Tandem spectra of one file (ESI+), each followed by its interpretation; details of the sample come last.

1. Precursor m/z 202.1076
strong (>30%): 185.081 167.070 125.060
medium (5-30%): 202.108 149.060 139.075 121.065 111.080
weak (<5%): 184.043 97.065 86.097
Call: Fragment formulas: 185.081 C9H13O4+, 167.070 C9H11O3+, 149.060 C9H9O2+, 139.075 C8H11O2+, 125.060 C7H9O2+, 121.065 C8H9O+. The ion is C9H16NO4+. It comes off at 162 s.

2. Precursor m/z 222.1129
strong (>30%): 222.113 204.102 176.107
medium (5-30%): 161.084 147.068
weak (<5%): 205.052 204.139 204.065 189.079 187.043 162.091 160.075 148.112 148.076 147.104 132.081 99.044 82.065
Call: Fragments: 204.102 C12H14NO2+, 176.107 C11H14NO+, 148.112 C10H14N+. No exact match. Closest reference: 5-Methylmellein, Cc1ccc(O)c2c1CC(C)OC2=O ([M+H]+ 193.0859), shifted by +29.0265 (+CH3N). That gives C12H15NO3 ([M+H]+). The formula is firmer than the structure. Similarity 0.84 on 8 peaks. It comes off at 156 s.

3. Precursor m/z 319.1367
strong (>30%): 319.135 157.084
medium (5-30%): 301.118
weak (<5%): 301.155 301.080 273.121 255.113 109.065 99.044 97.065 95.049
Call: Likely formula C12H24O8 ([M+Na]+, ion C12H24NaO8+). It comes off at 159 s.

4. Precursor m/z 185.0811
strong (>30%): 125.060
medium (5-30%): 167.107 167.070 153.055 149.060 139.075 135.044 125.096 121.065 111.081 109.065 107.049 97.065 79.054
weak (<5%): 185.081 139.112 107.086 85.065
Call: Fragment formulas: 167.070 C9H11O3+, 139.075 C8H11O2+, 135.044 C8H7O2+, 125.060 C7H9O2+, 111.081 C7H11O+, 97.065 C6H9O+. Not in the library, but it fragments like Papyracillic acid A (C=C1C(C)C(C)(O)OC12OC(=O)C=C2OC) offset by -42.0106 = -C2H2O. Ion C9H13O4+, neutral C9H12O4. The scaffold is a hypothesis. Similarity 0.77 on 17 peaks. Possibly an in-source product of scan 1. It comes off at 163 s.

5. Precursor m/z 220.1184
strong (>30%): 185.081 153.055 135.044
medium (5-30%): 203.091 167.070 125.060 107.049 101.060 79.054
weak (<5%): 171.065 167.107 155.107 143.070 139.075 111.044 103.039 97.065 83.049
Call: Fragments: 185.081 C9H13O4+, 153.055 C8H9O3+, 135.044 C8H7O2+. Likely formula C9H14O5 ([M+NH4]+, ion C9H18NO5+). It comes off at 164 s.

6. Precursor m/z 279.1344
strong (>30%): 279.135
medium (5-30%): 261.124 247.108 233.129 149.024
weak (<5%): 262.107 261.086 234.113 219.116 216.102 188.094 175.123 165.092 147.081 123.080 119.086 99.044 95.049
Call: Fragment formulas: 261.124 C14H17N2O3+, 247.108 C13H15N2O3+, 233.129 C13H17N2O2+, 149.024 C8H5O3+, 119.086 C9H11+, 99.044 C5H7O2+. The ion is C14H19N2O4+. It comes off at 162 s.

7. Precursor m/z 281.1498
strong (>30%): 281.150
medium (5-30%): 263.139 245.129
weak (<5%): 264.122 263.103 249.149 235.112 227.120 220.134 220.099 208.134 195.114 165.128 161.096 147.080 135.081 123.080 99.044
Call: Main product ions: 263.139 C14H19N2O3+, 245.129 C14H17N2O2+, 220.134 C13H18NO2+, 208.134 C12H18NO2+. The ion is C14H21N2O4+. It comes off at 157 s.

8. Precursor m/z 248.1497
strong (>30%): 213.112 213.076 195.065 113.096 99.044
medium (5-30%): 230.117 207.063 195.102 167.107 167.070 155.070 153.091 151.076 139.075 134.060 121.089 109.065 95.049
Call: Fragment formulas: 213.112 C11H17O4+, 113.096 C7H13O+, 99.044 C5H7O2+. The ion is C11H22NO5+. It comes off at 165 s.

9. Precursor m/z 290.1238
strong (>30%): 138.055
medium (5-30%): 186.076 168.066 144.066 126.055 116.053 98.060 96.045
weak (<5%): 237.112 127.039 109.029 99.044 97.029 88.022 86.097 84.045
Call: Peaks explained: 186.076 C8H12NO4+, 168.066 C8H10NO3+, 144.066 C6H10NO3+, 138.055 C7H8NO2+, 126.055 C6H8NO2+, 98.060 C5H8NO+. The ion is C12H20NO7+. Class: Organooxygen compounds. It comes off at 158 s.

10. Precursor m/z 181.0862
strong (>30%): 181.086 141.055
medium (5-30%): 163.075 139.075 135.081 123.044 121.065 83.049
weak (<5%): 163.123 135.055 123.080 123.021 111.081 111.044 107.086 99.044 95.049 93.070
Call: Main product ions: 163.075 C10H11O2+, 141.055 C7H9O3+, 123.044 C7H7O2+. The ion is C10H13O3+. It comes off at 163 s.

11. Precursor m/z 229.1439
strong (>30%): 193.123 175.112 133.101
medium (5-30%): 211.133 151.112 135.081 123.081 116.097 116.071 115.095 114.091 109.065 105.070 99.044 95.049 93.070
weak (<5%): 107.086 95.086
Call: Peaks explained: 193.123 C12H17O2+, 175.112 C12H15O+, 99.044 C5H7O2+, 93.070 C7H9+. Likely formula C12H20O4 ([M+H]+, ion C12H21O4+). It comes off at 159 s.

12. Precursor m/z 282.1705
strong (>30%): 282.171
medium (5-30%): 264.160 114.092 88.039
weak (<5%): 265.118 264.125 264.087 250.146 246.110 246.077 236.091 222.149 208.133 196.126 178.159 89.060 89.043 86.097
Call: Assigned ions: 264.160 C15H22NO3+, 222.149 C13H20NO2+, 208.133 C12H18NO2+, 114.092 C6H12NO+, 88.039 C3H6NO2+, 86.097 C5H12N+. The ion is C15H24NO4+. It comes off at 162 s.

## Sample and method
Source given for the study: environmental samples
Instrument: Q Exactive
Preparation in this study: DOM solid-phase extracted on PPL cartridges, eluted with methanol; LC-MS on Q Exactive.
This injection: material: seawater dissolved organic matter (PPL extract); setting: water depth 25 m; extract: PPL solid-phase extraction, methanol
Data set: DOM - Patagonia Fjord
Keywords: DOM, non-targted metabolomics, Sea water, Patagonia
